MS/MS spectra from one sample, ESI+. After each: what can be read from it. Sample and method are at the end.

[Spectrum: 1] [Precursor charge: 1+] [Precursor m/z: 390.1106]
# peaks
- 140.0677: 201
- 166.0281: 749
- 184.0415: 1000
- 186.0576: 111 (C8H12NO2S+)
- 207.0824: 183
- 273.1065: 114 (C15H17N2OS+)
- 274.1172: 123 (C14H16N3O3+)
- 279.9339: 165
- 344.1265: 162 (C17H18N3O5+ (CH2S lost))
- 348.9632: 108
END
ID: cefprozil, CC=CC1=C(C(=O)O)N2C(=O)C(NC(=O)C(N)c3ccc(O)cc3)C2SC1 or a close isomer (C18H19N3O5S, [M+H]+). Likely class: Lactams. Retention 157 s.
Candidates for C18H19N3O5S [M+H]+, with the chance of each: cefprozil, CC=CC1=C(C(=O)O)N2C(=O)C(NC(=O)C(N)c3ccc(O)cc3)C2SC1: 0.97; none of these: 0.03

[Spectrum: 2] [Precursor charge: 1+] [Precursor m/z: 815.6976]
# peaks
- 135.1169: 70 (C10H15+)
- 184.0713: 1000 (C5H15NO4P+)
- 186.0769: 83
- 316.7722: 68
- 337.2310: 68
- 640.2935: 76
- 653.9030: 66
- 775.5187: 79
- 776.3444: 74
- 815.7017: 265 (precursor)
END
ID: Fragments are those of a sphingomyelin. Mass fits SM 42:1;O2, C47H95N2O6P, as [M+H]+. Retention 322 s.

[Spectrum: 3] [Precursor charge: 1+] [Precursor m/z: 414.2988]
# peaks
- 133.0965: 115
- 158.0807: 124 (C7H12NO3+)
- 163.1111: 170 (C11H15O+)
- 177.1232: 112
- 201.1633: 183 (C15H21+)
- 215.1758: 206
- 321.2592: 176 (C24H33+ (C2H7NO3 lost))
- 322.2582: 111
- 339.2654: 226 (C24H35O+ (C2H5NO2 lost))
- 414.2992: 1000
END
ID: Ion formula C26H40NO3+; adduct and structure open. Likely class: Steroids and steroid derivatives. Possibly formed in the source. Retention 224 s.

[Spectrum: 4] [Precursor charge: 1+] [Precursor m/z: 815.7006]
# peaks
- 124.9951: 94
- 140.8999: 79
- 184.0717: 1000 (C5H15NO4P+)
- 185.0683: 110 (C4H14N2O4P+)
- 211.0852: 73
- 256.8013: 79
- 450.2399: 79
- 624.3350: 73
- 699.1315: 79
- 815.6987: 272 (precursor)
END
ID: sphingomyelin; SM 42:1;O2; C47H95N2O6P; [M+H]+. Only the total of carbons and double bonds is known. Retention 351 s.

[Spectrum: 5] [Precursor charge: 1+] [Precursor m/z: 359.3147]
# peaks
- 83.0825: 387
- 95.0853: 302 (C7H11+)
- 97.0999: 324 (C7H13+)
- 137.1345: 132
- 143.1042: 135
- 250.2277: 151
- 267.2675: 340 (C18H35O+ (C3H8O3 lost))
- 341.3051: 1000 (C21H41O3+ (H2O lost))
- 342.3095: 261
- 359.3178: 135 (precursor)
END
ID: C21H43O4+; most likely C21H42O4 as [M+H]+. No structure assigned. Retention 334 s.

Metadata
Sample origin: Homo sapiens
Acquired on: maXis
Preparation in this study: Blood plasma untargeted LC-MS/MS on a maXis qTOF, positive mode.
Time: 030 min after dosing
Material: blood plasma
Method: LC-MS/MS positive mode maXis
Treatment: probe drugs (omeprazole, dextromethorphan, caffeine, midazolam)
Clinical group: after antibiotics
Project: INN - Drug Metabolism Blood
Tags: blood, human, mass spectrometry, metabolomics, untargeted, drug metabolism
